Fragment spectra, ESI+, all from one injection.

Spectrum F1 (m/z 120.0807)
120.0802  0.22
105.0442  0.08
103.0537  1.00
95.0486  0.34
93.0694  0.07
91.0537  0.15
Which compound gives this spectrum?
The ion is C8H10N+. (p = 1.00). It comes off at 2.1 min.
Peak formulas, by exact mass: 91.0537 = C7H7+ (CH3N lost) | 93.0694 = C7H9+ (HCN lost) | 103.0537 = C8H7+ (NH3 lost) | 120.0802 = C8H10N+ (precursor)

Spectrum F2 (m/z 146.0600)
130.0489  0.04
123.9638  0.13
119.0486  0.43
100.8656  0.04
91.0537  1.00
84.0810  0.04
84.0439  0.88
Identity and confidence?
The ion is C9H8NO+. (p = 1.00). It comes off at 2.1 min.
Peak formulas, by exact mass: 91.0537 = C7H7+ (C2HNO lost) | 119.0486 = C8H7O+ (HCN lost)

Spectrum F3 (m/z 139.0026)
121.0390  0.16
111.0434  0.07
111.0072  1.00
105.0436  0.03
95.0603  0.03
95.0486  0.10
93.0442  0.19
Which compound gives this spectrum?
The ion is C6H3O4+. (p = 0.98). It comes off at 2.1 min.
Peak formulas, by exact mass: 111.0072 = C5H3O3+ (CO lost)

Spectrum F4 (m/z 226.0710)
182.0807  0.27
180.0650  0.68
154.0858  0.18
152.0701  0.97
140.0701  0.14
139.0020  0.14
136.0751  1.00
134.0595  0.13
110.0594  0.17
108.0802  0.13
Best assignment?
C10H12NO5+; most likely C10H11NO5 as [M+H]+. No structure assigned. (p = 0.90). It comes off at 2.1 min.
Peak formulas, by exact mass: 108.0802 = C7H10N+ | 110.0594 = C6H8NO+ | 134.0595 = C8H8NO+ (C2H4O4 lost) | 136.0751 = C8H10NO+ (C2H2O4 lost) | 140.0701 = C7H10NO2+ (C3H2O3 lost) | 152.0701 = C8H10NO2+ (C2H2O3 lost) | 154.0858 = C8H12NO2+ (C2O3 lost) | 180.0650 = C9H10NO3+ (CH2O2 lost) | 182.0807 = C9H12NO3+ (CO2 lost)

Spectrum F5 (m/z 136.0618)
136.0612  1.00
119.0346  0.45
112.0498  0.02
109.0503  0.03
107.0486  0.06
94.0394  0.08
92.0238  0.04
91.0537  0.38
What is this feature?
The ion is C5H6N5+. Class: Imidazopyrimidines. (p = 1.00). It comes off at 2.7 min.
Peak formulas, by exact mass: 92.0238 = C4H2N3+ (CH4N2 lost) | 94.0394 = C4H4N3+ (CH2N2 lost) | 109.0503 = C4H5N4+ (HCN lost) | 119.0346 = C5H3N4+ (NH3 lost) | 136.0612 = C5H6N5+ (precursor)

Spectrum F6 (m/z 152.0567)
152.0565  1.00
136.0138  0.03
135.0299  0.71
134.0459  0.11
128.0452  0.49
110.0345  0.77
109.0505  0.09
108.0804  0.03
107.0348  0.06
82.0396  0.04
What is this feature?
guanine, C5H5N5O, [M+H]+, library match (level 2). SMILES N=c1nc(O)c2nc[nH]c2[nH]1. It comes off at 2.7 min.
Peak formulas, by exact mass: 109.0505 = C4H5N4+ (HNCO lost) | 110.0345 = C4H4N3O+ (CH2N2 lost) | 134.0459 = C5H4N5+ (H2O lost) | 135.0299 = C5H3N4O+ (NH3 lost) | 152.0565 = C5H6N5O+ (precursor)

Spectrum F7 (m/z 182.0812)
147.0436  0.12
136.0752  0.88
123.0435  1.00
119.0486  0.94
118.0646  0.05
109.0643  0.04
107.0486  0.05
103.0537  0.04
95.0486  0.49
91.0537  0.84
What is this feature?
Neutral formula C9H11NO3 ([M+H]+); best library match Tyrosine, SMILES NC(Cc1ccc(O)cc1)C(=O)O. Compound class: Organic acids and derivatives > Carboxylic acids and derivatives. It comes off at 2.7 min.
Peak formulas, by exact mass: 91.0537 = C7H7+ benzyl/tropylium | 95.0486 = C6H7O+ from *c1ccc(O)cc1 | 103.0537 = C8H7+ (CH5NO3 lost) | 118.0646 = C8H8N+ (CH2O2 + H2O lost) | 119.0486 = C8H7O+ (CH5NO2 lost) | 123.0435 = C7H7O2+ (C2H5NO lost) | 136.0752 = C8H10NO+ tyrosine immonium | 147.0436 = C9H7O2+ (H2O + NH3 lost)

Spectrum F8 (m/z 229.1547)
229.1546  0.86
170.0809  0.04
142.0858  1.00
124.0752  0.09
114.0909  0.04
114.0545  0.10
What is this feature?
The ion is C11H21N2O3+. (p = 0.99). It comes off at 2.7 min.
Peak formulas, by exact mass: 114.0545 = C5H8NO2+ | 124.0752 = C7H10NO+ | 142.0858 = C7H12NO2+ (C4H9NO lost) | 229.1546 = C11H21N2O3+ (precursor)
Ranked candidates: Tmap, CC(C(=O)N1CCCC1C(=O)[O-])[N+](C)(C)C as [M]+, p=56% | C[N+](C)(C)CCC(=O)N1CCCC1C(=O)O as [M]+ (in silico), p=3% | other, p=41%

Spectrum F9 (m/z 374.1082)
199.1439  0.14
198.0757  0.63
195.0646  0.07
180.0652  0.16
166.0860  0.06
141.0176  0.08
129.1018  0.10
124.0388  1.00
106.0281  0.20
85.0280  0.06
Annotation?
C15H20NO10+; most likely C15H19NO10 as [M+H]+. No structure assigned. Class: Organooxygen compounds. (p = 0.93). It comes off at 2.7 min.
Peak formulas, by exact mass: 85.0280 = C4H5O2+ | 106.0281 = C6H4NO+ | 124.0388 = C6H6NO2+ | 141.0176 = C6H5O4+ | 166.0860 = C9H12NO2+ | 180.0652 = C9H10NO3+ | 195.0646 = C10H11O4+ | 198.0757 = C9H12NO4+
Ranked candidates for C15H19NO10 [M+H]+: O=C(OCC(O)COC1OC(C(=O)O)C(O)C(O)C1O)c1cccnc1 (in silico), p=15% | O=C(OCC(CO)OC1OC(C(=O)O)C(O)C(O)C1O)c1cccnc1 (in silico), p=6% | other, p=79%

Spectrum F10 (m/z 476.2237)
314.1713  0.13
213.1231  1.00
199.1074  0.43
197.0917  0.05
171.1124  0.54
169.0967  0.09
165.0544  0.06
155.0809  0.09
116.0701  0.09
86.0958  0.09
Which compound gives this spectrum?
C20H34N3O10+; most likely C20H33N3O10 as [M+H]+. No structure assigned. (p = 0.99). It comes off at 2.7 min.
Peak formulas, by exact mass: 86.0958 = C5H12N+ | 116.0701 = C5H10NO2+ | 155.0809 = C7H11N2O2+ | 165.0544 = C9H9O3+ | 169.0967 = C8H13N2O2+ | 171.1124 = C8H15N2O2+ | 197.0917 = C9H13N2O3+ | 199.1074 = C9H15N2O3+ | 213.1231 = C10H17N2O3+ | 314.1713 = C16H26O6+•
Ranked candidates for C20H33N3O10 [M+H]+: CC(OC1OC(CO)C(O)C(O)C1O)C(N)C(=O)N1CCCC1C(=O)N1CCCC1C(=O)O (in silico), p=16% | other, p=84%

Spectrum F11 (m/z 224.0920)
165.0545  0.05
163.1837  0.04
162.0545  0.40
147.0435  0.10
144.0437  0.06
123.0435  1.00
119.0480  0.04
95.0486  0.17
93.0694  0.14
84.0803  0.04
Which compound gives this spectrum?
C11H14NO4+; most likely C11H13NO4 as [M+H]+. No structure assigned. (p = 0.96). It comes off at 2.7 min.
Peak formulas, by exact mass: 93.0694 = C7H9+ | 95.0486 = C6H7O+ | 119.0480 = C8H7O+ | 123.0435 = C7H7O2+ | 144.0437 = C9H6NO+ (C2H8O3 lost) | 147.0435 = C9H7O2+ (C2H7NO2 lost) | 162.0545 = C9H8NO2+ (C2H6O2 lost) | 165.0545 = C9H9O3+ (C2H5NO lost)

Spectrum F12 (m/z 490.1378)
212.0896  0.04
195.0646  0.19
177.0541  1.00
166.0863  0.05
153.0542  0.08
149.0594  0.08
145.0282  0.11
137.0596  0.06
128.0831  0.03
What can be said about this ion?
No annotation. It comes off at 2.8 min.

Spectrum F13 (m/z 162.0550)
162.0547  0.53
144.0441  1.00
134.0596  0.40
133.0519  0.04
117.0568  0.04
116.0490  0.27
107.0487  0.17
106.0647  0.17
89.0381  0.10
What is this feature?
C9H8NO2+; most likely C9H7NO2 as [M+H]+. No structure assigned. (p = 0.94). It comes off at 2.8 min.
Peak formulas, by exact mass: 89.0381 = C7H5+ (C2H3NO2 lost) | 106.0647 = C7H8N+ (C2O2 lost) | 107.0487 = C7H7O+ (C2HNO lost) | 116.0490 = C8H6N+ (CH2O2 lost) | 134.0596 = C8H8NO+ (CO lost) | 144.0441 = C9H6NO+ (H2O lost) | 162.0547 = C9H8NO2+ (precursor)
Ranked candidates for C9H7NO2 [M+H]+: 2,4-Quinolinediol, Oc1cc(O)c2ccccc2n1, p=10% | 2,8-Quinolinediol, O=c1ccc2cccc(O)c2[nH]1, p=6% | quinoline-2,6-diol, Oc1ccc2nc(O)ccc2c1, p=4% | 7-hydroxy-1H-quinolin-2-one, O=c1ccc2ccc(O)cc2[nH]1, p=4% | other, p=76%

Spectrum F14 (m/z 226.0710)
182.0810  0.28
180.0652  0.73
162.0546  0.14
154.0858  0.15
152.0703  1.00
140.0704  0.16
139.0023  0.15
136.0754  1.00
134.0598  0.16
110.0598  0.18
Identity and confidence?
C10H12NO5+; most likely C10H11NO5 as [M+H]+. No structure assigned. (p = 0.90). It comes off at 2.9 min.
Peak formulas, by exact mass: 110.0598 = C6H8NO+ | 134.0598 = C8H8NO+ (C2H4O4 lost) | 136.0754 = C8H10NO+ (C2H2O4 lost) | 140.0704 = C7H10NO2+ (C3H2O3 lost) | 152.0703 = C8H10NO2+ (C2H2O3 lost) | 154.0858 = C8H12NO2+ (C2O3 lost) | 162.0546 = C9H8NO2+ (CH2O2 + H2O lost) | 180.0652 = C9H10NO3+ (CH2O2 lost) | 182.0810 = C9H12NO3+ (CO2 lost)

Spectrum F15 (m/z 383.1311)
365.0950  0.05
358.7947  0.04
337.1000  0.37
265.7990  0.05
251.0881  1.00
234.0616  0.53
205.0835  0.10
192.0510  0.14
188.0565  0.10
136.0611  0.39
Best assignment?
C14H19N6O7+; most likely C14H18N6O7 as [M+H]+. No structure assigned. Class: Purine nucleosides. (p = 0.98). It comes off at 2.9 min.
Peak formulas, by exact mass: 136.0611 = C5H6N5+ | 188.0565 = C8H6N5O+ | 192.0510 = C7H6N5O2+ | 234.0616 = C9H8N5O3+ | 251.0881 = C9H11N6O3+ | 337.1000 = C13H15N5O6+•
Ranked candidates for C14H18N6O7 [M+H]+: NC(=O)CC(Nc1ncnc2c1ncn2C1OC(CO)C(O)C1O)C(=O)O (in silico), p=20% | NC(CC(=O)O)C(=O)Nc1ncnc2c1ncn2C1OC(CO)C(O)C1O, p=5% | other, p=75%

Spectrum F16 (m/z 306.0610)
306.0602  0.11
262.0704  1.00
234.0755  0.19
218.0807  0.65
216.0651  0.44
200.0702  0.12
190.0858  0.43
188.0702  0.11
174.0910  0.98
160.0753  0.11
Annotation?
Level 4: C14H12NO7+. It comes off at 2.9 min.
Peak formulas, by exact mass: 160.0753 = C10H10NO+ | 174.0910 = C11H12NO+ | 188.0702 = C11H10NO2+ | 190.0858 = C11H12NO2+ | 200.0702 = C12H10NO2+ | 216.0651 = C12H10NO3+ (C2H2O4 lost) | 218.0807 = C12H12NO3+ (C2O4 lost) | 234.0755 = C12H12NO4+ (C2O3 lost) | 262.0704 = C13H12NO5+ (CO2 lost) | 306.0602 = C14H12NO7+ (precursor)

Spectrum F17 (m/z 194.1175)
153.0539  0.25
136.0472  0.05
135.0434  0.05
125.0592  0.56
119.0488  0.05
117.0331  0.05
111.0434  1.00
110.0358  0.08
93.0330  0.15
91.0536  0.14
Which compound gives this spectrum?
The ion is C11H16NO2+. (p = 0.99). It comes off at 3.0 min.
Peak formulas, by exact mass: 91.0536 = C7H7+ | 93.0330 = C6H5O+ | 111.0434 = C6H7O2+ (C5H9N lost) | 117.0331 = C8H5O+ (C3H11NO lost) | 119.0488 = C8H7O+ (C3H9NO lost) | 125.0592 = C7H9O2+ (C4H7N lost) | 135.0434 = C8H7O2+ (C3H9N lost)

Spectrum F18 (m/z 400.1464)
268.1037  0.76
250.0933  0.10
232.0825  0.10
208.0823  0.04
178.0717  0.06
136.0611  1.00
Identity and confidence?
C15H22N5O8+; most likely C15H21N5O8 as [M+H]+. No structure assigned. (p = 0.99). It comes off at 3.0 min.
Peak formulas, by exact mass: 136.0611 = C5H6N5+ | 178.0717 = C7H8N5O+ | 208.0823 = C8H10N5O2+ | 232.0825 = C10H10N5O2+ | 250.0933 = C10H12N5O3+ | 268.1037 = C10H14N5O4+
Ranked candidates for C15H21N5O8 [M+H]+: OCC1OC(Nc2ncnc3c2ncn3C2OC(CO)C(O)C2O)C(O)C1O, p=15% | Nc1ncnc2c1ncn2C1OC(COC2OC(CO)C(O)C2O)C(O)C1O, p=4% | other, p=81%

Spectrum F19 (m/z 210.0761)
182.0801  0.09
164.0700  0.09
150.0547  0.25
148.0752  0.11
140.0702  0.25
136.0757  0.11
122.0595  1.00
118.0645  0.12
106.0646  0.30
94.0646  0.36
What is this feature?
C10H12NO4+; most likely C10H11NO4 as [M+H]+. No structure assigned. (p = 0.96). It comes off at 3.0 min.
Peak formulas, by exact mass: 94.0646 = C6H8N+ | 106.0646 = C7H8N+ | 118.0645 = C8H8N+ (C2H4O4 lost) | 122.0595 = C7H8NO+ (C3H4O3 lost) | 136.0757 = C8H10NO+ (C2H2O3 lost) | 140.0702 = C7H10NO2+ (C3H2O2 lost) | 148.0752 = C9H10NO+ (CH2O3 lost) | 150.0547 = C8H8NO2+ (C2H4O2 lost) | 164.0700 = C9H10NO2+ (CH2O2 lost) | 182.0801 = C9H12NO3+ (CO lost)

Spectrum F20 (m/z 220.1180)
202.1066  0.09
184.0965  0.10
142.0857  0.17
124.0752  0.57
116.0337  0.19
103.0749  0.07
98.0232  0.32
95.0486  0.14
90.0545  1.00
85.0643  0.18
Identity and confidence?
C9H18NO5+; most likely C9H17NO5 as [M+H]+. No structure assigned. (p = 0.97). It comes off at 3.1 min.
Peak formulas, by exact mass: 85.0643 = C5H9O+ | 90.0545 = C3H8NO2+ | 95.0486 = C6H7O+ | 98.0232 = C4H4NO2+ | 103.0749 = C5H11O2+ | 116.0337 = C4H6NO3+ | 124.0752 = C7H10NO+ (C2H8O4 lost) | 142.0857 = C7H12NO2+ (C2H6O3 lost) | 184.0965 = C9H14NO3+ (2 H2O lost) | 202.1066 = C9H16NO4+ (H2O lost)
Ranked candidates for C9H17NO5 [M+H]+: pantothenic acid, CC(C)(CO)C(O)C(=O)NCCC(=O)O, p=42% | other, p=58%

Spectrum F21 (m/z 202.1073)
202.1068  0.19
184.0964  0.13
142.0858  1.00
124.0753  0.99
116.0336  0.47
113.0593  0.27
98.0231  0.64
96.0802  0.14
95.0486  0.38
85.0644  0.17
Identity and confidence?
The ion is C9H16NO4+. (p = 1.00). It comes off at 3.1 min.
Peak formulas, by exact mass: 85.0644 = C5H9O+ | 95.0486 = C6H7O+ | 96.0802 = C6H10N+ | 98.0231 = C4H4NO2+ | 113.0593 = C6H9O2+ (C3H7NO2 lost) | 116.0336 = C4H6NO3+ (C5H10O lost) | 124.0753 = C7H10NO+ (C2H6O3 lost) | 142.0858 = C7H12NO2+ (C2H4O2 lost) | 184.0964 = C9H14NO3+ (H2O lost) | 202.1068 = C9H16NO4+ (precursor)

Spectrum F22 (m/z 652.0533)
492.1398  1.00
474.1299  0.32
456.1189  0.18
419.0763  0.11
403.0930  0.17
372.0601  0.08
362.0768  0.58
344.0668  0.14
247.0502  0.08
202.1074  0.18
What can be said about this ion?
No annotation. It comes off at 3.1 min.

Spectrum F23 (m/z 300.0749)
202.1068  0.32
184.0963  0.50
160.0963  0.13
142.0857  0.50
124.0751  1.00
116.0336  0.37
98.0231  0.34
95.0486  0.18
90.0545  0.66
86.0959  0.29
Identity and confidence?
C9H18NO8S+; most likely C9H17NO8S as [M+H]+. No structure assigned. Class: Carboxylic acids and derivatives. (p = 0.99). It comes off at 3.1 min.
Peak formulas, by exact mass: 86.0959 = C5H12N+ | 90.0545 = C3H8NO2+ | 95.0486 = C6H7O+ | 98.0231 = C4H4NO2+ | 116.0336 = C4H6NO3+ | 124.0751 = C7H10NO+ | 142.0857 = C7H12NO2+ | 160.0963 = C7H14NO3+ | 202.1068 = C9H16NO4+ (H2O4S lost)
Ranked candidates for C9H17NO8S [M+H]+: CC(C)(COS(=O)(=O)O)C(O)C(=O)NCCC(=O)O (in silico), p=14% | CC(C)(CO)C(OS(=O)(=O)O)C(=O)NCCC(=O)O (in silico), p=4% | CC(C)(CO)C(O)C(=O)NCCC(=O)OS(=O)(=O)O, p=3% | other, p=79%

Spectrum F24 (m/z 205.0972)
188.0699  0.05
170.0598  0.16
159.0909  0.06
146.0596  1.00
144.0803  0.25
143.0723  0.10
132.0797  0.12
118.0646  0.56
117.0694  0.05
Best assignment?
[M+H]+ of Tryptophan (C11H12N2O2); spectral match. OC(=O)C(N)Cc1c[nH]c2ccccc12. It comes off at 3.3 min.
Peak formulas, by exact mass: 118.0646 = C8H8N+ from *c1c[nH]c2ccccc12 | 132.0797 = C9H10N+ from *Cc1c[nH]c2ccccc12 | 144.0803 = C10H10N+ (CH3NO2 lost) | 146.0596 = C9H8NO+ (C2H5NO lost) | 159.0909 = C10H11N2+ tryptophan immonium | 170.0598 = C11H8NO+ (H2O + NH3 lost) | 188.0699 = C11H10NO2+ (NH3 lost)

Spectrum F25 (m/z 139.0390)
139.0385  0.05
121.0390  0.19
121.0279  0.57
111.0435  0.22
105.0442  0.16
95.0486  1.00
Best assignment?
The ion is C7H7O3+. Class: Benzene and substituted derivatives. (p = 1.00). It comes off at 3.3 min.
Peak formulas, by exact mass: 95.0486 = C6H7O+ (CO2 lost) | 111.0435 = C6H7O2+ (CO lost) | 121.0279 = C7H5O2+ (H2O lost) | 139.0385 = C7H7O3+ (precursor)

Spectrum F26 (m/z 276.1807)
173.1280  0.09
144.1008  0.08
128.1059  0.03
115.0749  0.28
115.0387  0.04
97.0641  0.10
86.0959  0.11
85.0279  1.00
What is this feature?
[M+H]+ of CAR 6:0;O, C13H25NO5 (rule-based lipid annotation). Only the carbons, unsaturation and extra oxygens of the chain are known. It comes off at 3.4 min.
Peak formulas, by exact mass: 85.0279 = C4H5O2+ | 86.0959 = C5H12N+ | 97.0641 = C6H9O+ | 115.0749 = C6H11O2+ | 144.1008 = C7H14NO2+

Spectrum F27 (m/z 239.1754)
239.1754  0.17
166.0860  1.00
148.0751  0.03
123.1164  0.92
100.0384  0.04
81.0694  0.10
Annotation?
C13H23N2O2+; most likely C13H22N2O2 as [M+H]+. No structure assigned. (p = 0.98). It comes off at 3.5 min.
Peak formulas, by exact mass: 81.0694 = C6H9+ | 123.1164 = C9H15+ | 166.0860 = C9H12NO2+ (C4H11N lost) | 239.1754 = C13H23N2O2+ (precursor)
Ranked candidates for C13H22N2O2 [M+H]+: 1-(2,2,6,6-tetramethylpiperidin-4-yl)pyrrolidine-2,5-dione, CC1(C)CC(N2C(=O)CCC2=O)CC(C)(C)N1, p=49% | 1-(2,2,6,6-tetramethylpiperidin-4-yl)pyrrolidine-2,4-dione, CC1(C)CC(N2CC(=O)CC2=O)CC(C)(C)N1, p=12% | 3-(2,2,6,6-tetramethylpiperidin-4-yl)pyrrolidine-2,5-dione, CC1(C)CC(C2CC(=O)NC2=O)CC(C)(C)N1, p=4% | other, p=35%

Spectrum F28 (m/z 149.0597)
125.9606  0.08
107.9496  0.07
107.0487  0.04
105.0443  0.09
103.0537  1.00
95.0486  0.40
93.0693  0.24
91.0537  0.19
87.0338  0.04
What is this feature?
The ion is C9H9O2+. (p = 1.00). It comes off at 3.6 min.
Peak formulas, by exact mass: 91.0537 = C7H7+ (C2H2O2 lost) | 93.0693 = C7H9+ (C2O2 lost) | 95.0486 = C6H7O+ (C3H2O lost) | 103.0537 = C8H7+ (CH2O2 lost)

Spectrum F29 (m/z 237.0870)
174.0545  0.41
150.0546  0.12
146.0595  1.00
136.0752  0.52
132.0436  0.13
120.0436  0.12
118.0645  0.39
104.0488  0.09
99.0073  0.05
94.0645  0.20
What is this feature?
Formula C11H12N2O4, ion [M+H]+. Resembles Formylkynurenine (NC(CC(=O)c1ccccc1NC=O)C(=O)O) but not peak for peak; possibly an isomer. It comes off at 3.7 min.
Peak formulas, by exact mass: 94.0645 = C6H8N+ | 99.0073 = C4H3O3+ | 104.0488 = C7H6N+ | 118.0645 = C8H8N+ | 120.0436 = C7H6NO+ | 132.0436 = C8H6NO+ | 136.0752 = C8H10NO+ | 146.0595 = C9H8NO+ (C2H5NO3 lost) | 150.0546 = C8H8NO2+ (C3H5NO2 lost) | 174.0545 = C10H8NO2+ (CH5NO2 lost)

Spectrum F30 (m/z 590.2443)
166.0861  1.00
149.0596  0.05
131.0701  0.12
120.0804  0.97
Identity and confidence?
The ion is C26H40NO14+. Class: Carboxylic acids and derivatives. (p = 0.99). It comes off at 3.7 min.
Peak formulas, by exact mass: 120.0804 = C8H10N+ | 131.0701 = C6H11O3+ | 149.0596 = C9H9O2+ | 166.0861 = C9H12NO2+

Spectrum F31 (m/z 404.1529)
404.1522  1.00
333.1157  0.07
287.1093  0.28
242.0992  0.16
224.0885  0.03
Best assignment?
C15H27NNaO10+; most likely C15H27NO10 as [M+Na]+. No structure assigned. (p = 0.93). It comes off at 3.7 min.
Peak formulas, by exact mass: 224.0885 = C9H15NNaO4+ | 242.0992 = C9H17NNaO5+ | 287.1093 = C11H20NaO7+ | 333.1157 = C14H21O9+ (CH6NNaO lost) | 404.1522 = C15H27NNaO10+ (precursor)
Ranked candidates for C15H27NO10 [M+Na]+: CC(C)(COC1OC(CO)C(O)C(O)C1O)C(O)C(=O)NCCC(=O)O, p=19% | other, p=81%

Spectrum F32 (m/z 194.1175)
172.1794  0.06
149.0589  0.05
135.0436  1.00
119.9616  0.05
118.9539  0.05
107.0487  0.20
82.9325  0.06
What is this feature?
The ion is C11H16NO2+. (p = 0.99). It comes off at 3.7 min.
Peak formulas, by exact mass: 107.0487 = C7H7O+ (C4H9NO lost) | 135.0436 = C8H7O2+ (C3H9N lost) | 149.0589 = C9H9O2+ (C2H7N lost)

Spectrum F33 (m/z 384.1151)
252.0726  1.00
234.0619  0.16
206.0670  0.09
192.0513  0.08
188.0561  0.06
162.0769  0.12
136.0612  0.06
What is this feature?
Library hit: S-N6-succinyladenosine; C14H17N5O8; [M+H]+; O=C(O)CC(Nc1ncnc2c1ncn2C1OC(CO)C(O)C1O)C(=O)O. It comes off at 3.8 min.
Peak formulas, by exact mass: 136.0612 = C5H6N5+ protonated adenine | 162.0769 = C7H8N5+ | 188.0561 = C8H6N5O+ | 192.0513 = C7H6N5O2+ | 206.0670 = C8H8N5O2+ | 234.0619 = C9H8N5O3+ | 252.0726 = C9H10N5O4+ from *n1cnc2c(NC(CC(=O)O)C(=O)O)ncnc21

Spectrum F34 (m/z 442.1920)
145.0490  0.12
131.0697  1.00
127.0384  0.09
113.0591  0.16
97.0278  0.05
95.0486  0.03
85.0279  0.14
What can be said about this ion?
C17H32NO12+; most likely C17H28O12 as [M+NH4]+. No structure assigned. (p = 0.99). It comes off at 3.8 min.
Peak formulas, by exact mass: 85.0279 = C4H5O2+ | 97.0278 = C5H5O2+ | 113.0591 = C6H9O2+ | 127.0384 = C6H7O3+ | 131.0697 = C6H11O3+ | 145.0490 = C6H9O4+

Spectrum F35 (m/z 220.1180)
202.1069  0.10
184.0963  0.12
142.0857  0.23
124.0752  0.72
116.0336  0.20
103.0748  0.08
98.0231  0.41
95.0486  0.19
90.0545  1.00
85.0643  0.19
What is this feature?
[M+H]+ of pantothenic acid (C9H17NO5); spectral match. CC(C)(CO)C(O)C(=O)NCCC(=O)O. (Organic oxygen compounds / Organooxygen compounds). It comes off at 3.9 min.
Peak formulas, by exact mass: 85.0643 = C5H9O+ | 90.0545 = C3H8NO2+ | 95.0486 = C6H7O+ | 98.0231 = C4H4NO2+ | 116.0336 = C4H6NO3+ from *C(=O)NCCC(=O)O | 124.0752 = C7H10NO+ (C2H8O4 lost) | 142.0857 = C7H12NO2+ (C2H6O3 lost) | 184.0963 = C9H14NO3+ (2 H2O lost) | 202.1069 = C9H16NO4+ (H2O lost)

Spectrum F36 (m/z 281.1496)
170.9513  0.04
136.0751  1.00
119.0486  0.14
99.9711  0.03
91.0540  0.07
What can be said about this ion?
[M+H]+ of C14H20N2O4: Tyrosyl-Valine, CC(C)C(NC(=O)C(N)Cc1ccc(O)cc1)C(=O)O, or an isomer much like it. (p = 0.99). It comes off at 4.0 min.
Peak formulas, by exact mass: 91.0540 = C7H7+ | 119.0486 = C8H7O+ | 136.0751 = C8H10NO+
Ranked candidates for C14H20N2O4 [M+H]+: Tyrosyl-Valine, CC(C)C(NC(=O)C(N)Cc1ccc(O)cc1)C(=O)O, p=99% | other, p=1%

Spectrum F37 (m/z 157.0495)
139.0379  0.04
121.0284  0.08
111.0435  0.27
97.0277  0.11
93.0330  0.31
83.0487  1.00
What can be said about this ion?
C7H9O4+; most likely C7H8O4 as [M+H]+. No structure assigned. (p = 0.98). It comes off at 4.2 min.
Peak formulas, by exact mass: 83.0487 = C5H7O+ (C2H2O3 lost) | 93.0330 = C6H5O+ (CH2O2 + H2O lost) | 97.0277 = C5H5O2+ (C2H4O2 lost) | 111.0435 = C6H7O2+ (CH2O2 lost) | 121.0284 = C7H5O2+ (2 H2O lost) | 139.0379 = C7H7O3+ (H2O lost)
Ranked candidates: shikimic acid, O=C(O)C1=CC(O)C(O)C(O)C1 as [M+H-H2O]+, p=17% | Epoxydon, O=C1C(CO)=CC(O)C2OC12 as [M+H]+, p=7% | 3-methyl-cis,cis-muconic acid, CC(C=CC(=O)O)=CC(=O)O as [M+H]+, p=4% | oxysporone, O=C1CC2C(O)C=COC2O1 as [M+H]+, p=3% | Doederleinic acid, O=C(O)C1=CC(O)C2OC2C1 as [M+H]+, p=3% | other, p=66%

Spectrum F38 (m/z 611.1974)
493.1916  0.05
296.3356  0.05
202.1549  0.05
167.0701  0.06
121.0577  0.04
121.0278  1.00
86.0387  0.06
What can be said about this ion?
The ion is C28H35O15+. (p = 0.91). It comes off at 4.3 min.
Peak formulas, by exact mass: 121.0278 = C7H5O2+ | 167.0701 = C9H11O3+

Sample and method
Source: Sorghum bicolor
MS platform: Orbitrap Fusion
Study design: Sorghum root metabolomics in response to colonization by arbuscular mycorrhizal fungi. Two sorghum accessions were inoculated with different mycorrhizal species or a mixture, and compared with non-inoculated roots.
Strain: accession PI29
Method: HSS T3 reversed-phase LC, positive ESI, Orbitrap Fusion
Material: root
Dataset: Sorghum Root Metabolomics
